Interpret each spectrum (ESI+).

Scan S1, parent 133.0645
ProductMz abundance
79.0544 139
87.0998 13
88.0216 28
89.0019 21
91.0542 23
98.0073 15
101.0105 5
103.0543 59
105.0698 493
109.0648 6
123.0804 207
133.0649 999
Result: The ion is C9H9O+. Class: Benzene and substituted derivatives. Elutes at 308 s.
Fragment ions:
- 79.0544 C6H7+ loss of C3H2O
- 91.0542 C7H7+ loss of C2H2O
- 103.0543 C8H7+ loss of CH2O
- 105.0698 C8H9+ loss of CO
- 133.0649 precursor

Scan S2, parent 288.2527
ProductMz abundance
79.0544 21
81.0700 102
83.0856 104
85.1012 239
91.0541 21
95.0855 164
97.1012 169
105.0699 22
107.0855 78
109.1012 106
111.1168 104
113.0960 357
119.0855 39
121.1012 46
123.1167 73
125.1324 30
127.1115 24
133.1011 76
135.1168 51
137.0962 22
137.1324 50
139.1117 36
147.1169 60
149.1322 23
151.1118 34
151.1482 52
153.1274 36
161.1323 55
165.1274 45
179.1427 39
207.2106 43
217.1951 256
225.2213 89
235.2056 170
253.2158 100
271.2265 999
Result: The ion is C16H34NO3+. Class: Fatty Acyls. Elutes at 313 s.
Fragment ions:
- 81.0700 C6H9+
- 83.0856 C6H11+
- 85.1012 C6H13+
- 95.0855 C7H11+
- 97.1012 C7H13+
- 107.0855 C8H11+
- 109.1012 C8H13+
- 111.1168 C8H15+
- 113.0960 C7H13O+
- 121.1012 C9H13+
- 123.1167 C9H15+
- 133.1011 C10H13+
- 135.1168 C10H15+
- 137.1324 C10H17+
- 147.1169 C11H15+
- 151.1482 C11H19+
- 207.2106 C15H27+ loss of CH7NO3
- 217.1951 C16H25+ loss of H9NO3
- 225.2213 C15H29O+ loss of CH5NO2
- 235.2056 C16H27O+ loss of 2 H2O + NH3
- 253.2158 C16H29O2+ loss of H2O + NH3
- 271.2265 C16H31O3+ loss of NH3

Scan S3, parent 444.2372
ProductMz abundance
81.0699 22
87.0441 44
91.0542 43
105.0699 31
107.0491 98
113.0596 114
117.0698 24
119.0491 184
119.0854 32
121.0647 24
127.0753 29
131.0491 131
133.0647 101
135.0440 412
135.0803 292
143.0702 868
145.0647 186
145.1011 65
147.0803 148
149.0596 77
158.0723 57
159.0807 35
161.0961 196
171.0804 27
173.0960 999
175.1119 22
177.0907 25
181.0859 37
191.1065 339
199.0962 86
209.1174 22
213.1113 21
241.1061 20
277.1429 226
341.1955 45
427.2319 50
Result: Ion C25H34NO6+, likely [M+NH4]+ of C25H30O6; structure open. Class: Benzene and substituted derivatives. Elutes at 309 s.
Fragment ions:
- 87.0441 C4H7O2+
- 91.0542 C7H7+
- 107.0491 C7H7O+
- 113.0596 C6H9O2+
- 119.0491 C8H7O+
- 131.0491 C9H7O+
- 133.0647 C9H9O+
- 135.0440 C8H7O2+
- 135.0803 C9H11O+
- 143.0702 C7H11O3+
- 145.0647 C10H9O+
- 145.1011 C11H13+
- 147.0803 C10H11O+
- 149.0596 C9H9O2+
- 161.0961 C11H13O+
- 173.0960 C12H13O+
- 191.1065 C12H15O2+
- 199.0962 C10H15O4+
- 277.1429 C16H21O4+
- 341.1955 C18H29O6+
Chance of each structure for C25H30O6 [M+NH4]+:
- C=C(C)C(=O)OCC(O)COc1ccc(C(C)(C)c2ccc(OCC3CO3)cc2)cc1 49%
- something else 51%

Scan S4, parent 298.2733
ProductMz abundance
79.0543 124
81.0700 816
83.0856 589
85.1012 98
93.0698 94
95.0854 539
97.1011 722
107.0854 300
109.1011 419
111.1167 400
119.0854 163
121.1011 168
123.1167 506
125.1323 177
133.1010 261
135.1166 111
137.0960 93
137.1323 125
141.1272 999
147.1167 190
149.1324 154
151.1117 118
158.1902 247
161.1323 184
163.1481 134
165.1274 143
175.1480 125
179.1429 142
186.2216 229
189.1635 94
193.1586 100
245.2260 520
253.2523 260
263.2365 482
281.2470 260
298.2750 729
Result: The ion is C18H36NO2+. Class: Fatty Acyls. Elutes at 320 s.
Fragment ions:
- 79.0543 C6H7+
- 81.0700 C6H9+
- 83.0856 C6H11+
- 85.1012 C6H13+
- 93.0698 C7H9+
- 95.0854 C7H11+
- 97.1011 C7H13+
- 107.0854 C8H11+
- 109.1011 C8H13+
- 111.1167 C8H15+
- 119.0854 C9H11+
- 121.1011 C9H13+
- 123.1167 C9H15+
- 125.1323 C9H17+
- 133.1010 C10H13+
- 135.1166 C10H15+
- 137.0960 C9H13O+
- 137.1323 C10H17+
- 141.1272 C9H17O+
- 147.1167 C11H15+
- 149.1324 C11H17+
- 151.1117 C10H15O+
- 158.1902 C10H24N+
- 161.1323 C12H17+
- 163.1481 C12H19+
- 186.2216 C12H28N+
- 245.2260 C18H29+ loss of 2 H2O + NH3
- 253.2523 C17H33O+ loss of CH3NO
- 263.2365 C18H31O+ loss of H2O + NH3
- 281.2470 C18H33O2+ loss of NH3
- 298.2750 precursor

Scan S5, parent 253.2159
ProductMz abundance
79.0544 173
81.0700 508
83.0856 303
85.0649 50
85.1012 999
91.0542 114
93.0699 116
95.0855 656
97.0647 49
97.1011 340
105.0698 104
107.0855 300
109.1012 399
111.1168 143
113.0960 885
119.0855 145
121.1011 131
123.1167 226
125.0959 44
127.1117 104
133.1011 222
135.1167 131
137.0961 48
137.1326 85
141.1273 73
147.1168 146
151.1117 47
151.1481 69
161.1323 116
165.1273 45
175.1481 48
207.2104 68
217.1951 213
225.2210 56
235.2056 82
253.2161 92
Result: The ion is C16H29O2+. Class: Fatty Acyls. Elutes at 313 s.
Fragment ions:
- 79.0544 C6H7+
- 81.0700 C6H9+
- 83.0856 C6H11+
- 85.0649 C5H9O+
- 85.1012 C6H13+
- 91.0542 C7H7+
- 93.0699 C7H9+
- 95.0855 C7H11+
- 97.0647 C6H9O+
- 97.1011 C7H13+
- 105.0698 C8H9+
- 107.0855 C8H11+
- 109.1012 C8H13+
- 111.1168 C8H15+
- 113.0960 C7H13O+
- 119.0855 C9H11+
- 121.1011 C9H13+
- 123.1167 C9H15+
- 125.0959 C8H13O+
- 127.1117 C8H15O+
- 133.1011 C10H13+
- 135.1167 C10H15+
- 137.0961 C9H13O+
- 137.1326 C10H17+
- 141.1273 C9H17O+
- 151.1117 C10H15O+
- 151.1481 C11H19+
- 165.1273 C11H17O+ loss of C5H12O
- 175.1481 C13H19+ loss of C3H10O2
- 207.2104 C15H27+ loss of CH2O2
- 217.1951 C16H25+ loss of 2 H2O
- 225.2210 C15H29O+ loss of CO
- 235.2056 C16H27O+ loss of H2O
- 253.2161 precursor

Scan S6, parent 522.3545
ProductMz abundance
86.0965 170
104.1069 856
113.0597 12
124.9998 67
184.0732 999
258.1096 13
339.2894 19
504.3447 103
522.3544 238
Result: Level 3: LPC 18:1 | C26H52NO7P | [M+H]+. The chain is known only by its carbons and double bonds. Elutes at 310 s.
Fragment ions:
- 86.0965 C5H12N+
- 104.1069 C5H14NO+
- 124.9998 C2H6O4P+
- 184.0732 C5H15NO4P+
- 504.3447 C26H51NO6P+ loss of H2O
- 522.3544 precursor

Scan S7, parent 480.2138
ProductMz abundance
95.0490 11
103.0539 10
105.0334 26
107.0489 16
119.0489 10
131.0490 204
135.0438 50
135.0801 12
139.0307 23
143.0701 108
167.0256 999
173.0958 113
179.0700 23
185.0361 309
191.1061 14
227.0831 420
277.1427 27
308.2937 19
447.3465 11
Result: Ion C25H35ClNO6+, likely [M+NH4]+ of C25H31ClO6; structure open. Class: Benzene and substituted derivatives. Elutes at 304 s.
Fragment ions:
- 131.0490 C9H7O+
- 135.0438 C8H7O2+
- 143.0701 C7H11O3+
- 167.0256 C9H8ClO+
- 173.0958 C12H13O+
- 185.0361 C9H10ClO2+
- 227.0831 C12H16ClO2+
Chance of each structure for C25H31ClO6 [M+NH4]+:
- C=C(C)C(=O)OCC(O)COc1ccc(C(C)(C)c2ccc(OCC(O)CCl)cc2)cc1 (in silico) 22%
- something else 78%

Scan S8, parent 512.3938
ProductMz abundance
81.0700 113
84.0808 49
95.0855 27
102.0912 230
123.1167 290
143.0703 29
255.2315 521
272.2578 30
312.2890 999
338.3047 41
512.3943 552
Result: Best ion formula, uncertain: C29H54NO6+. Elutes at 318 s.
Fragment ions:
- 81.0700 C6H9+
- 84.0808 C5H10N+
- 102.0912 C5H12NO+
- 123.1167 C9H15+
- 255.2315 C16H31O2+
- 312.2890 C19H38NO2+
- 338.3047 C21H40NO2+
- 512.3943 precursor

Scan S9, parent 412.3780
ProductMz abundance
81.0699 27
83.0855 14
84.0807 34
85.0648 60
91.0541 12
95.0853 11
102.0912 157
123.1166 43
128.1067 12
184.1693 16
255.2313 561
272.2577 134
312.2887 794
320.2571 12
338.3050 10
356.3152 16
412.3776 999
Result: Ion C25H50NO3+, likely [M+H]+ of C25H49NO3; structure open. Class: Fatty Acyls. Elutes at 308 s.
Fragment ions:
- 84.0807 C5H10N+
- 85.0648 C5H9O+
- 102.0912 C5H12NO+
- 123.1166 C9H15+
- 255.2313 C16H31O2+
- 272.2577 C16H34NO2+
- 312.2887 C19H38NO2+
- 412.3776 precursor
Chance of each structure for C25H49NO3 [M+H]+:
- CCCCCCCCCCCCCC(=O)OCCN1C(C)(C)CC(O)CC1(C)C (in silico) 18%
- something else 82%

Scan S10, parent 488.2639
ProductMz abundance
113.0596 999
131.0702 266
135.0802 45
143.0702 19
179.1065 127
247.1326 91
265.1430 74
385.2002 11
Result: Ion C27H38NO7+, likely [M+NH4]+ of C27H34O7; structure open. Class: Benzene and substituted derivatives. Elutes at 323 s.
Fragment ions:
- 113.0596 C6H9O2+
- 131.0702 C6H11O3+
- 135.0802 C9H11O+
- 179.1065 C11H15O2+
- 247.1326 C15H19O3+
- 265.1430 C15H21O4+

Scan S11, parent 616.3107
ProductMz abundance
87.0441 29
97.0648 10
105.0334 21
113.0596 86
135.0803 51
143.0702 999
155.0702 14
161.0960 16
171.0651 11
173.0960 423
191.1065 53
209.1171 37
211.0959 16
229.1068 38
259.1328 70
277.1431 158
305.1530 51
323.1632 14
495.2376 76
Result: Ion C33H46NO10+, likely [M+NH4]+ of C33H42O10; structure open. Class: Benzene and substituted derivatives. Elutes at 323 s.
Fragment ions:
- 113.0596 C6H9O2+
- 135.0803 C9H11O+
- 143.0702 C7H11O3+
- 173.0960 C12H13O+
- 191.1065 C12H15O2+
- 259.1328 C16H19O3+
- 277.1431 C16H21O4+
- 305.1530 C21H21O2+
- 495.2376 C29H35O7+

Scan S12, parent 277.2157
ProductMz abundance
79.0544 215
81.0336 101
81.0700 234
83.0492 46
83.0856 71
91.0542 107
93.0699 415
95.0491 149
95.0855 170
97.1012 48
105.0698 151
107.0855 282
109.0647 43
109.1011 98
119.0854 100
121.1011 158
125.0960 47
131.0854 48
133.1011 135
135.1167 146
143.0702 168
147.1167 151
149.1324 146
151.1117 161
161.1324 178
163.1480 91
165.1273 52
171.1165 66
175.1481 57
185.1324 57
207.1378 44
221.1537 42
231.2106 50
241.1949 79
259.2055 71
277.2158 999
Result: The ion is C18H29O2+. Elutes at 323 s.
Fragment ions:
- 79.0544 C6H7+
- 81.0336 C5H5O+
- 81.0700 C6H9+
- 83.0492 C5H7O+
- 83.0856 C6H11+
- 91.0542 C7H7+
- 93.0699 C7H9+
- 95.0491 C6H7O+
- 95.0855 C7H11+
- 97.1012 C7H13+
- 105.0698 C8H9+
- 107.0855 C8H11+
- 109.0647 C7H9O+
- 109.1011 C8H13+
- 119.0854 C9H11+
- 121.1011 C9H13+
- 125.0960 C8H13O+
- 131.0854 C10H11+
- 133.1011 C10H13+
- 135.1167 C10H15+
- 147.1167 C11H15+
- 149.1324 C11H17+
- 151.1117 C10H15O+
- 161.1324 C12H17+
- 163.1480 C12H19+
- 165.1273 C11H17O+
- 175.1481 C13H19+
- 207.1378 C13H19O2+ loss of C5H10
- 221.1537 C14H21O2+ loss of C4H8
- 231.2106 C17H27+ loss of CH2O2
- 241.1949 C18H25+ loss of 2 H2O
- 259.2055 C18H27O+ loss of H2O
- 277.2158 precursor

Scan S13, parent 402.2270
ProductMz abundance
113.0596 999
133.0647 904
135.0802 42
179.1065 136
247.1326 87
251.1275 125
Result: Ion C23H32NO5+, likely [M+NH4]+ of C23H28O5; structure open. Class: Benzene and substituted derivatives. Elutes at 308 s.
Fragment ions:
- 113.0596 C6H9O2+
- 133.0647 C9H9O+
- 135.0802 C9H11O+
- 179.1065 C11H15O2+
- 247.1326 C15H19O3+
- 251.1275 C14H19O4+

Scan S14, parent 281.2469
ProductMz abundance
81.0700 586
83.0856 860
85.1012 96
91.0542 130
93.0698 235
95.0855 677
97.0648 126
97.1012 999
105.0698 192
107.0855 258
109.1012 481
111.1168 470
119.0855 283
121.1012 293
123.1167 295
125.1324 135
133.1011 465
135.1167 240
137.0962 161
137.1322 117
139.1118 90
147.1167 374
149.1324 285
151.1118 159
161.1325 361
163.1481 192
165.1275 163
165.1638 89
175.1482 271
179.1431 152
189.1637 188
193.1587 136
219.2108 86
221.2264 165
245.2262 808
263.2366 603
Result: The ion is C18H33O2+. Class: Fatty Acyls. Elutes at 320 s.
Fragment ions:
- 81.0700 C6H9+
- 83.0856 C6H11+
- 85.1012 C6H13+
- 91.0542 C7H7+
- 93.0698 C7H9+
- 95.0855 C7H11+
- 97.0648 C6H9O+
- 97.1012 C7H13+
- 105.0698 C8H9+
- 107.0855 C8H11+
- 109.1012 C8H13+
- 111.1168 C8H15+
- 119.0855 C9H11+
- 121.1012 C9H13+
- 123.1167 C9H15+
- 125.1324 C9H17+
- 133.1011 C10H13+
- 135.1167 C10H15+
- 137.0962 C9H13O+
- 137.1322 C10H17+
- 139.1118 C9H15O+
- 147.1167 C11H15+
- 149.1324 C11H17+
- 151.1118 C10H15O+
- 163.1481 C12H19+
- 165.1275 C11H17O+
- 165.1638 C12H21+
- 179.1431 C12H19O+
- 193.1587 C13H21O+ loss of C5H12O
- 219.2108 C16H27+ loss of C2H6O2
- 221.2264 C16H29+ loss of C2H4O2
- 245.2262 C18H29+ loss of 2 H2O
- 263.2366 C18H31O+ loss of H2O

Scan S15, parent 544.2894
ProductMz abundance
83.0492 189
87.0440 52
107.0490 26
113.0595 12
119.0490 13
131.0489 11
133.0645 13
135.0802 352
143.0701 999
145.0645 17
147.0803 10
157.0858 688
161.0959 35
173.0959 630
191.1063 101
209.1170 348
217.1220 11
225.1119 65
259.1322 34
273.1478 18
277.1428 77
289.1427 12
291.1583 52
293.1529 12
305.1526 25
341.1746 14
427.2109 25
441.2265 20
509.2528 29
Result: Ion C30H42NO8+, likely [M+NH4]+ of C30H38O8; structure open. Class: Benzene and substituted derivatives. Elutes at 306 s.
Fragment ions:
- 83.0492 C5H7O+
- 87.0440 C4H7O2+
- 135.0802 C9H11O+
- 143.0701 C7H11O3+
- 157.0858 C8H13O3+
- 173.0959 C12H13O+
- 191.1063 C12H15O2+
- 209.1170 C12H17O3+
- 225.1119 C12H17O4+
- 277.1428 C16H21O4+
- 291.1583 C17H23O4+
Chance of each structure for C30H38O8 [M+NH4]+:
- C=C(C)C(=O)OCC(O)COc1ccc(C(C)(C)c2ccc(OCC(O)COC(=O)C(=C)CC)cc2)cc1 (in silico) 13%
- something else 87%

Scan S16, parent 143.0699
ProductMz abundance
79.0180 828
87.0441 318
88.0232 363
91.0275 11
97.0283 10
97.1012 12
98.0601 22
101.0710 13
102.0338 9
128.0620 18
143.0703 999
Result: The ion is C7H11O3+. Possibly formed in the source. Elutes at 316 s.
Fragment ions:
- 79.0180 C5H3O+ loss of C2H8O2
- 87.0441 C4H7O2+ loss of C3H4O
- 143.0703 precursor

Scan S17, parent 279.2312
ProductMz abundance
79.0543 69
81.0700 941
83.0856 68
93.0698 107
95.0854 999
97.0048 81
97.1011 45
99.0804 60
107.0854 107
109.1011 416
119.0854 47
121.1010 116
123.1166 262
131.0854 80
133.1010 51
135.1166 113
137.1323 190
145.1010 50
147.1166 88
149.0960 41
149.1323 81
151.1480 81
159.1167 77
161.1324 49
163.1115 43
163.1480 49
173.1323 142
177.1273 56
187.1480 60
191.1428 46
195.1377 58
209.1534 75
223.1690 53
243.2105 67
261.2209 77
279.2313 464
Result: FA 18:3, C18H30O2, [M+H]+ (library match). The chain is known only by its carbons and double bonds. (fatty acid). Elutes at 307 s.
Fragment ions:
- 79.0543 C6H7+
- 81.0700 C6H9+
- 83.0856 C6H11+
- 93.0698 C7H9+
- 95.0854 C7H11+
- 97.1011 C7H13+
- 107.0854 C8H11+
- 109.1011 C8H13+
- 119.0854 C9H11+
- 121.1010 C9H13+
- 123.1166 C9H15+
- 131.0854 C10H11+
- 133.1010 C10H13+
- 135.1166 C10H15+
- 137.1323 C10H17+
- 145.1010 C11H13+
- 147.1166 C11H15+
- 149.0960 C10H13O+
- 149.1323 C11H17+
- 151.1480 C11H19+
- 161.1324 C12H17+
- 163.1115 C11H15O+
- 163.1480 C12H19+
- 177.1273 C12H17O+
- 191.1428 C13H19O+ loss of C5H12O
- 195.1377 C12H19O2+ loss of C6H12
- 209.1534 C13H21O2+ loss of C5H10
- 223.1690 C14H23O2+ loss of C4H8
- 243.2105 C18H27+ loss of 2 H2O
- 261.2209 C18H29O+ loss of H2O
- 279.2313 precursor

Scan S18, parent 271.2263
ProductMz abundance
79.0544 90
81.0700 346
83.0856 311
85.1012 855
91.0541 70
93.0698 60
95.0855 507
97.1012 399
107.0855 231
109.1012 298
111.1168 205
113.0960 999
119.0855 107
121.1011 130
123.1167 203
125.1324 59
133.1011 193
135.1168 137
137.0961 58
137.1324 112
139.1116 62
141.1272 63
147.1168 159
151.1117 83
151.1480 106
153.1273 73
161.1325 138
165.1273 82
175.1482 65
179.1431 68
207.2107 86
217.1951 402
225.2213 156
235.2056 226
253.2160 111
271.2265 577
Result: The ion is C16H31O3+. Elutes at 313 s.
Fragment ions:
- 79.0544 C6H7+
- 81.0700 C6H9+
- 83.0856 C6H11+
- 85.1012 C6H13+
- 91.0541 C7H7+
- 93.0698 C7H9+
- 95.0855 C7H11+
- 97.1012 C7H13+
- 107.0855 C8H11+
- 109.1012 C8H13+
- 111.1168 C8H15+
- 113.0960 C7H13O+
- 119.0855 C9H11+
- 121.1011 C9H13+
- 123.1167 C9H15+
- 125.1324 C9H17+
- 133.1011 C10H13+
- 135.1168 C10H15+
- 137.0961 C9H13O+
- 137.1324 C10H17+
- 139.1116 C9H15O+
- 141.1272 C9H17O+
- 147.1168 C11H15+
- 151.1480 C11H19+
- 153.1273 C10H17O+
- 175.1482 C13H19+ loss of C3H12O3
- 207.2107 C15H27+ loss of CH2O2 + H2O
- 217.1951 C16H25+ loss of 3 H2O
- 225.2213 C15H29O+ loss of CH2O2
- 235.2056 C16H27O+ loss of 2 H2O
- 253.2160 C16H29O2+ loss of H2O
- 271.2265 precursor

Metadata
Species: Homo sapiens
Instrument: Q Exactive
Method: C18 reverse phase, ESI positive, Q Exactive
Extract: methanol-water (1:1)
Material: tooth powder
Clinical group: no disease reported
Data set: phase2 1000 teeth
Tags: Teeth, Stains
